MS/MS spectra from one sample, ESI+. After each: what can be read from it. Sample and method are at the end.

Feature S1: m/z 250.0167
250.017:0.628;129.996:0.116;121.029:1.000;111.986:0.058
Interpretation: Ion C11H8NO4S+, likely [M+H]+ of C11H7NO4S; structure open. It comes off at 8.6 min.
Peak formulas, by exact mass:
111.986 C4H2NOS+ (loss of C7H6O3)
121.029 C7H5O2+ (loss of C4H3NO2S)
129.996 C4H4NO2S+ (loss of C7H4O2)
250.017 C11H8NO4S+ precursor
Possible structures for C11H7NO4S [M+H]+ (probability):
O=C(O)c1csc(C(=O)c2ccc(O)cc2)n1 (in silico) (0.08)
O=C(O)c1csc(C(=O)c2ccccc2O)n1 (in silico) (0.04)
none of these (0.88)

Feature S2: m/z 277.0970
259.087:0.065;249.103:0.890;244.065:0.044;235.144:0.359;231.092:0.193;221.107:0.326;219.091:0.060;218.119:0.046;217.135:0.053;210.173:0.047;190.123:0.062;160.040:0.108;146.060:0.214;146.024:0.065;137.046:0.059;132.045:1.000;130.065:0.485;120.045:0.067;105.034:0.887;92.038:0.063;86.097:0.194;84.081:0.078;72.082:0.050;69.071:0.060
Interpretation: Ion C17H13N2O2+, likely [M+H]+ of C17H12N2O2; structure open. It comes off at 8.5 min.
Peak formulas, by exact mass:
105.034 C7H5O+ (loss of C10H8N2O)
120.045 C7H6NO+ (loss of C10H7NO)
130.065 C9H8N+ (loss of C8H5NO2)
132.045 C8H6NO+ (loss of C9H7NO)
146.060 C9H8NO+ (loss of C8H5NO)
160.040 C9H6NO2+ (loss of C8H7N)
221.107 C15H13N2+ (loss of C2O2)
231.092 C16H11N2+ (loss of CH2O2)
249.103 C16H13N2O+ (loss of CO)
259.087 C17H11N2O+ (loss of H2O)
Possible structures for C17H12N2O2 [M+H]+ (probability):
1H-indol-3-yl 1H-indole-2-carboxylate, O=C(Oc1c[nH]c2ccccc12)c1cc2ccccc2[nH]1 (0.09)
O=C1C(=O)N(Cc2c[nH]c3ccccc23)c2ccccc21 (in silico) (0.06)
1H-indol-3-yl 1H-indole-3-carboxylate, O=C(Oc1c[nH]c2ccccc12)c1c[nH]c2ccccc12 (0.03)
none of these (0.82)

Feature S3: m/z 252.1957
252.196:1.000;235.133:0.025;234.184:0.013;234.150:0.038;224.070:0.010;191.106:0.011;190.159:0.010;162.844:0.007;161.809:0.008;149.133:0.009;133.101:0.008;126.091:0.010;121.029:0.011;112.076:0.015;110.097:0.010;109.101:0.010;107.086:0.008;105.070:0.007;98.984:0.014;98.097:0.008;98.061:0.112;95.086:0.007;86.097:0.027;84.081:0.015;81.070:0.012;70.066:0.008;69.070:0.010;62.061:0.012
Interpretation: Ion formula C15H26NO2+; adduct and structure open. It comes off at 8.5 min.
Peak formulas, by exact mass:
62.061 C2H8NO+ (loss of C13H18O)
69.070 C5H9+ (loss of C10H17NO2)
70.066 C4H8N+ (loss of C11H18O2)
81.070 C6H9+ (loss of C9H17NO2)
84.081 C5H10N+ (loss of C10H16O2)
86.097 C5H12N+ (loss of C10H14O2)
95.086 C7H11+ (loss of C8H15NO2)
98.061 C5H8NO+ (loss of C10H18O)
98.097 C6H12N+ (loss of C9H14O2)
105.070 C8H9+ (loss of C7H17NO2)
107.086 C8H11+ (loss of C7H15NO2)
109.101 C8H13+ (loss of C7H13NO2)
110.097 C7H12N+ (loss of C8H14O2)
112.076 C6H10NO+ (loss of C9H16O)
121.029 C7H5O2+ (loss of C8H21N)
126.091 C7H12NO+ (loss of C8H14O)
133.101 C10H13+ (loss of C5H13NO2)
149.133 C11H17+ (loss of C4H9NO2)
190.159 C13H20N+ (loss of C2H6O2)
252.196 C15H26NO2+ precursor

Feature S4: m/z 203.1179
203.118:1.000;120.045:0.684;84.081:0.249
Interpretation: Ion formula C12H15N2O+; adduct and structure open. It comes off at 8.6 min.
Peak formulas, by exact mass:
84.081 C5H10N+ (loss of C7H5NO)
120.045 C7H6NO+ (loss of C5H9N)
203.118 C12H15N2O+ precursor

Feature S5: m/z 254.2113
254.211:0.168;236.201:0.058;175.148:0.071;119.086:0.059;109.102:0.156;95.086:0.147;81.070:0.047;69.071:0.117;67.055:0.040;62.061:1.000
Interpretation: Fragments are those of a N-acylethanolamine. Mass fits NAE 13:2, C15H27NO2, as [M+H]+. It comes off at 8.5 min.
Peak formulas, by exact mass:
62.061 C2H8NO+ (loss of C13H20O)
67.055 C5H7+ (loss of C10H21NO2)
69.071 C5H9+ (loss of C10H19NO2)
81.070 C6H9+ (loss of C9H19NO2)
95.086 C7H11+ (loss of C8H17NO2)
109.102 C8H13+ (loss of C7H15NO2)
119.086 C9H11+ (loss of C6H17NO2)
175.148 C13H19+ (loss of C2H9NO2)
236.201 C15H26NO+ (loss of H2O)
254.211 C15H28NO2+ precursor

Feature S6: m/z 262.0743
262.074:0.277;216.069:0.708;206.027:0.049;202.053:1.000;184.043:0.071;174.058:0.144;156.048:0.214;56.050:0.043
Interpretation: Ion formula C10H16NO5S+; adduct and structure open. Class: Carboxylic acids and derivatives. It comes off at 8.6 min.
Peak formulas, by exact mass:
56.050 C3H6N+
156.048 C7H10NOS+ (loss of C3H6O4)
174.058 C7H12NO2S+ (loss of C3H4O3)
184.043 C8H10NO2S+ (loss of C2H6O3)
202.053 C8H12NO3S+ (loss of C2H4O2)
216.069 C9H14NO3S+ (loss of CH2O2)
262.074 C10H16NO5S+ precursor

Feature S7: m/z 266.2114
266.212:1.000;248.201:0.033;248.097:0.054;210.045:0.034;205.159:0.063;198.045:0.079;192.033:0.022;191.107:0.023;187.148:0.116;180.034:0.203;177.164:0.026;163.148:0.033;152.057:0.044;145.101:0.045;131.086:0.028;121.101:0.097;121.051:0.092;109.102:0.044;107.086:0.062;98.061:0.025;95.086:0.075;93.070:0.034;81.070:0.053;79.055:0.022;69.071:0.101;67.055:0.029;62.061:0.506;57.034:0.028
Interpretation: Lipid: NAE 14:3 (C16H27NO2, [M+H]+). It comes off at 8.5 min.
Peak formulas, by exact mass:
57.034 C3H5O+
62.061 C2H8NO+
67.055 C5H7+ (loss of C11H21NO2)
69.071 C5H9+ (loss of C11H19NO2)
79.055 C6H7+ (loss of C10H21NO2)
81.070 C6H9+ (loss of C10H19NO2)
93.070 C7H9+ (loss of C9H19NO2)
95.086 C7H11+ (loss of C9H17NO2)
98.061 C5H8NO+ (loss of C11H20O)
107.086 C8H11+ (loss of C8H17NO2)
109.102 C8H13+ (loss of C8H15NO2)
121.101 C9H13+ (loss of C7H15NO2)
131.086 C10H11+ (loss of C6H17NO2)
145.101 C11H13+ (loss of C5H15NO2)
163.148 C12H19+ (loss of C4H9NO2)
177.164 C13H21+ (loss of C3H7NO2)
187.148 C14H19+ (loss of C2H9NO2)
205.159 C14H21O+ (loss of C2H7NO)
266.212 C16H28NO2+ precursor

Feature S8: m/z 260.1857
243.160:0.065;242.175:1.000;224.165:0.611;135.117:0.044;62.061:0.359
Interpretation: Ion formula C13H26NO4+; adduct and structure open. It comes off at 8.5 min.
Peak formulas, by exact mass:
62.061 C2H8NO+ (loss of C11H18O3)
135.117 C10H15+ (loss of C3H11NO4)
224.165 C13H22NO2+ (loss of 2 H2O)
242.175 C13H24NO3+ (loss of H2O)
243.160 C13H23O4+ (loss of NH3)

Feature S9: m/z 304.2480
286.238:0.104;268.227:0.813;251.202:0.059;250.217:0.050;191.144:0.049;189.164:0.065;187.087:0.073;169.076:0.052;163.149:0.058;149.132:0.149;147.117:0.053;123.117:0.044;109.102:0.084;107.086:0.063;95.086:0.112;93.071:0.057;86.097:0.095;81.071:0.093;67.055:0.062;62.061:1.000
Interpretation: Ion C16H34NO4+, likely [M+H]+ of C16H33NO4; structure open. It comes off at 8.6 min.
Peak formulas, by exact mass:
62.061 C2H8NO+
67.055 C5H7+
81.071 C6H9+
86.097 C5H12N+
93.071 C7H9+
95.086 C7H11+
107.086 C8H11+ (loss of C8H23NO4)
109.102 C8H13+ (loss of C8H21NO4)
123.117 C9H15+ (loss of C7H19NO4)
147.117 C11H15+ (loss of C5H19NO4)
163.149 C12H19+ (loss of C4H15NO4)
189.164 C14H21+ (loss of C2H13NO4)
191.144 C13H19O+ (loss of C3H15NO3)
251.202 C16H27O2+ (loss of 2 H2O + NH3)
286.238 C16H32NO3+ (loss of H2O)

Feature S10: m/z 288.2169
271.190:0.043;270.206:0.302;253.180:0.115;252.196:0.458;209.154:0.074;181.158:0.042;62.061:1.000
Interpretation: Ion formula C15H30NO4+; adduct and structure open. It comes off at 8.5 min.
Peak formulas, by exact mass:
62.061 C2H8NO+
209.154 C13H21O2+ (loss of C2H9NO2)

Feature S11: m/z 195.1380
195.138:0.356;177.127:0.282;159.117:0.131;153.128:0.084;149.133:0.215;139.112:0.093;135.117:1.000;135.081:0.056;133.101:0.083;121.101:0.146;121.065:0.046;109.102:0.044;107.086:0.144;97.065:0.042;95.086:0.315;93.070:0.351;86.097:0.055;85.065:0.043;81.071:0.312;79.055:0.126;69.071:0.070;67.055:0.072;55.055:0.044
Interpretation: Ion formula C12H19O2+; adduct and structure open. It comes off at 8.7 min.
Peak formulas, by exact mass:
55.055 C4H7+ (loss of C8H12O2)
67.055 C5H7+ (loss of C7H12O2)
69.071 C5H9+ (loss of C7H10O2)
79.055 C6H7+ (loss of C6H12O2)
81.071 C6H9+ (loss of C6H10O2)
85.065 C5H9O+ (loss of C7H10O)
93.070 C7H9+ (loss of C5H10O2)
95.086 C7H11+ (loss of C5H8O2)
97.065 C6H9O+ (loss of C6H10O)
107.086 C8H11+ (loss of C4H8O2)
109.102 C8H13+ (loss of C4H6O2)
121.065 C8H9O+ (loss of C4H10O)
121.101 C9H13+ (loss of C3H6O2)
133.101 C10H13+ (loss of C2H6O2)
135.081 C9H11O+ (loss of C3H8O)
135.117 C10H15+ (loss of C2H4O2)
139.112 C9H15O+ (loss of C3H4O)
149.133 C11H17+ (loss of CH2O2)
153.128 C10H17O+ (loss of C2H2O)
159.117 C12H15+ (loss of 2 H2O)
195.138 C12H19O2+ precursor

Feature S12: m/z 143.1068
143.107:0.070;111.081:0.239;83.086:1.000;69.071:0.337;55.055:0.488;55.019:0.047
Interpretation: Ion formula C8H15O2+; adduct and structure open. It comes off at 8.5 min.
Peak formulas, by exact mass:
55.019 C3H3O+ (loss of C5H12O)
55.055 C4H7+ (loss of C4H8O2)
69.071 C5H9+ (loss of C3H6O2)
83.086 C6H11+ (loss of C2H4O2)
111.081 C7H11O+ (loss of CH4O)
143.107 C8H15O2+ precursor

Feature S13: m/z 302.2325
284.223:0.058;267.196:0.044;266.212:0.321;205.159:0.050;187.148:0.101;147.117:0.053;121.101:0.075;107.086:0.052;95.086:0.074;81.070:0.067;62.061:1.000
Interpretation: Ion C16H32NO4+, likely [M+H]+ of C16H31NO4; structure open. It comes off at 8.5 min.
Peak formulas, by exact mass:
62.061 C2H8NO+
81.070 C6H9+
95.086 C7H11+
107.086 C8H11+ (loss of C8H21NO4)
121.101 C9H13+ (loss of C7H19NO4)
147.117 C11H15+ (loss of C5H17NO4)
187.148 C14H19+ (loss of C2H13NO4)
205.159 C14H21O+ (loss of C2H11NO3)
266.212 C16H28NO2+ (loss of 2 H2O)
284.223 C16H30NO3+ (loss of H2O)

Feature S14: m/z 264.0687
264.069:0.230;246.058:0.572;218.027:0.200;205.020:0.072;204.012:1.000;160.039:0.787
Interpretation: Ion C13H14NO3S+, likely [M+H]+ of C13H13NO3S; structure open. Class: Naphthalenes. It comes off at 8.7 min.
Peak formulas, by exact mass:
160.039 C9H6NO2+ (loss of C4H8OS)
204.012 C10H6NO2S+ (loss of C3H8O)
218.027 C11H8NO2S+ (loss of C2H6O)
264.069 C13H14NO3S+ precursor
Possible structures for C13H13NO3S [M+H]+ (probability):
NC1=C(SCCCO)C(=O)c2ccccc2C1=O (in silico) (0.17)
none of these (0.83)

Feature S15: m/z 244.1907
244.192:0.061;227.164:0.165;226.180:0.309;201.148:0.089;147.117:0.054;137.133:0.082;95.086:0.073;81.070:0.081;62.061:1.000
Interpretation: Ion C13H26NO3+, likely [M+H]+ of C13H25NO3; structure open. Class: Organonitrogen compounds. It comes off at 8.6 min.
Peak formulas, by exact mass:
62.061 C2H8NO+ (loss of C11H18O2)
81.070 C6H9+ (loss of C7H17NO3)
95.086 C7H11+ (loss of C6H15NO3)
137.133 C10H17+ (loss of C3H9NO3)
147.117 C11H15+ (loss of C2H11NO3)
201.148 C11H21O3+ (loss of C2H5N)
226.180 C13H24NO2+ (loss of H2O)
227.164 C13H23O3+ (loss of NH3)
244.192 C13H26NO3+ precursor
Possible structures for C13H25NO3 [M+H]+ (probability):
CC(=O)CCCCCCCCC(=O)NCCO (in silico) (0.13)
none of these (0.87)

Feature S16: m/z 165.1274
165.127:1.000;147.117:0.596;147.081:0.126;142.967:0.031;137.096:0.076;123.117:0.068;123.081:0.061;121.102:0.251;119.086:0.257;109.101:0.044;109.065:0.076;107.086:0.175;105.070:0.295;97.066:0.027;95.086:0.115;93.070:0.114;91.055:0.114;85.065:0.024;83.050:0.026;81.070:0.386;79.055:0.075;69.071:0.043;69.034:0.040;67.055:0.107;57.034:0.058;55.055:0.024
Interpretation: Ion formula C11H17O+; adduct and structure open. Class: Organooxygen compounds. It comes off at 8.7 min.
Peak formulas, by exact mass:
55.055 C4H7+ (loss of C7H10O)
57.034 C3H5O+ (loss of C8H12)
67.055 C5H7+ (loss of C6H10O)
69.034 C4H5O+ (loss of C7H12)
69.071 C5H9+ (loss of C6H8O)
79.055 C6H7+ (loss of C5H10O)
81.070 C6H9+ (loss of C5H8O)
83.050 C5H7O+ (loss of C6H10)
85.065 C5H9O+ (loss of C6H8)
91.055 C7H7+ (loss of C4H10O)
93.070 C7H9+ (loss of C4H8O)
95.086 C7H11+ (loss of C4H6O)
97.066 C6H9O+ (loss of C5H8)
105.070 C8H9+ (loss of C3H8O)
107.086 C8H11+ (loss of C3H6O)
109.065 C7H9O+ (loss of C4H8)
109.101 C8H13+ (loss of C3H4O)
119.086 C9H11+ (loss of C2H6O)
121.102 C9H13+ (loss of C2H4O)
123.081 C8H11O+ (loss of C3H6)
123.117 C9H15+ (loss of C2H2O)
137.096 C9H13O+ (loss of C2H4)
147.117 C11H15+ (loss of H2O)
165.127 C11H17O+ precursor

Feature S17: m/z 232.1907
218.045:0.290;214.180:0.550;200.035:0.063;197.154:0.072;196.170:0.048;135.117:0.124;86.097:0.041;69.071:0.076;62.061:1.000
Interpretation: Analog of 3-hydroxydecanoyl alanine (CCCCCCCC(O)CC(=O)NC(C)C(=O)O); mass difference -27.9949, -CO. Formula C12H25NO3, [M+H]+. The link is tentative. It comes off at 8.7 min.
Peak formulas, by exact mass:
62.061 C2H8NO+ (loss of C10H18O2)
69.071 C5H9+ (loss of C7H17NO3)
135.117 C10H15+ (loss of C2H11NO3)
196.170 C12H22NO+ (loss of 2 H2O)
214.180 C12H24NO2+ (loss of H2O)

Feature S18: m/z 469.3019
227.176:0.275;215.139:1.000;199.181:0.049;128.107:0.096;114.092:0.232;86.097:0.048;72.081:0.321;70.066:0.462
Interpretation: Ion formula C23H41N4O6+; adduct and structure open. It comes off at 8.6 min.
Peak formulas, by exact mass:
70.066 C4H8N+
72.081 C4H10N+
86.097 C5H12N+
114.092 C6H12NO+
128.107 C7H14NO+
199.181 C11H23N2O+
215.139 C10H19N2O3+
227.176 C12H23N2O2+

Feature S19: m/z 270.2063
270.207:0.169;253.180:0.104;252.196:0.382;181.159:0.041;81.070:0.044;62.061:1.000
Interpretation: Ion formula C15H28NO3+; adduct and structure open. Class: Organonitrogen compounds. It comes off at 8.5 min.
Peak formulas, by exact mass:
62.061 C2H8NO+
81.070 C6H9+ (loss of C9H19NO3)
181.159 C12H21O+ (loss of C3H7NO2)
270.207 C15H28NO3+ precursor

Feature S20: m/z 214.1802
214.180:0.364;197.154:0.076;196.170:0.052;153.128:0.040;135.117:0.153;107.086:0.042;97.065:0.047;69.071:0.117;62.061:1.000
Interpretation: Ion formula C12H24NO2+; adduct and structure open. Class: Organonitrogen compounds. May be an in-source fragment of S17. It comes off at 8.6 min.
Peak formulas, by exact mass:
62.061 C2H8NO+ (loss of C10H16O)
69.071 C5H9+ (loss of C7H15NO2)
97.065 C6H9O+ (loss of C6H15NO)
107.086 C8H11+ (loss of C4H13NO2)
135.117 C10H15+ (loss of C2H9NO2)
153.128 C10H17O+ (loss of C2H7NO)
196.170 C12H22NO+ (loss of H2O)
197.154 C12H21O2+ (loss of NH3)
214.180 C12H24NO2+ precursor

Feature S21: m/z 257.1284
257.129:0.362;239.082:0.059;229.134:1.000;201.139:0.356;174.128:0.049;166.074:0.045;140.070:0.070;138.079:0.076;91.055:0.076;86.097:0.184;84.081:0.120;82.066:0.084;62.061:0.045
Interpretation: Ion formula C15H17N2O2+; adduct and structure open. Class: Carboxylic acids and derivatives. It comes off at 8.5 min.
Peak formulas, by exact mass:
62.061 C2H8NO+ (loss of C13H9NO)
82.066 C5H8N+ (loss of C10H9NO2)
84.081 C5H10N+ (loss of C10H7NO2)
86.097 C5H12N+ (loss of C10H5NO2)
91.055 C7H7+ (loss of C8H10N2O2)
174.128 C12H16N+ (loss of C3HNO2)
201.139 C13H17N2+ (loss of C2O2)
229.134 C14H17N2O+ (loss of CO)
257.129 C15H17N2O2+ precursor

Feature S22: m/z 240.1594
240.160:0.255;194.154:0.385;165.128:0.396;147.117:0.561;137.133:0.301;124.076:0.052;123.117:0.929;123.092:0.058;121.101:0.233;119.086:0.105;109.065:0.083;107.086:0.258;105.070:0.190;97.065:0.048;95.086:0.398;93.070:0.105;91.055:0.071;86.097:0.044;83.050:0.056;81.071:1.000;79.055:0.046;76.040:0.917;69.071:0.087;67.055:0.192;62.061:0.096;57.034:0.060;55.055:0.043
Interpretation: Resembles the [M+H-H2O]+ spectrum of 3-hydroxydecanoyl glycine (CCCCCCCC(O)CC(=O)NCC(=O)O, m/z 228.1594); the precursor differs by +C. That gives C13H22NO3+. Treat the relationship as a lead only. It comes off at 8.5 min.
Peak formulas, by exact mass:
55.055 C4H7+ (loss of C9H15NO3)
57.034 C3H5O+ (loss of C10H17NO2)
67.055 C5H7+ (loss of C8H15NO3)
69.071 C5H9+ (loss of C8H13NO3)
76.040 C2H6NO2+ (loss of C11H16O)
79.055 C6H7+ (loss of C7H15NO3)
81.071 C6H9+ (loss of C7H13NO3)
83.050 C5H7O+ (loss of C8H15NO2)
91.055 C7H7+ (loss of C6H15NO3)
93.070 C7H9+ (loss of C6H13NO3)
95.086 C7H11+ (loss of C6H11NO3)
97.065 C6H9O+ (loss of C7H13NO2)
105.070 C8H9+ (loss of C5H13NO3)
107.086 C8H11+ (loss of C5H11NO3)
109.065 C7H9O+ (loss of C6H13NO2)
119.086 C9H11+ (loss of C4H11NO3)
121.101 C9H13+ (loss of C4H9NO3)
123.117 C9H15+ (loss of C4H7NO3)
124.076 C7H10NO+ (loss of C6H12O2)
137.133 C10H17+ (loss of C3H5NO3)
147.117 C11H15+ (loss of C2H7NO3)
165.128 C11H17O+ (loss of C2H5NO2)
194.154 C12H20NO+ (loss of CH2O2)
240.160 C13H22NO3+ precursor

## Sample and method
Species: Caenorhabditis elegans
Mass spectrometer: Q Exactive HF
Preparation in this study: Methanol extraction of lyophilized worm pellets or spent medium; Vanquish UHPLC, Hypersil GOLD C18, water-acetonitrile with 0.1% formic acid; Q Exactive HF, positive mode, MS2 acquisition.
Sample metadata: genotype: glo-1 null mutant; method: MS2 acquisition: top5; material: spent medium (exo-metabolome)
Data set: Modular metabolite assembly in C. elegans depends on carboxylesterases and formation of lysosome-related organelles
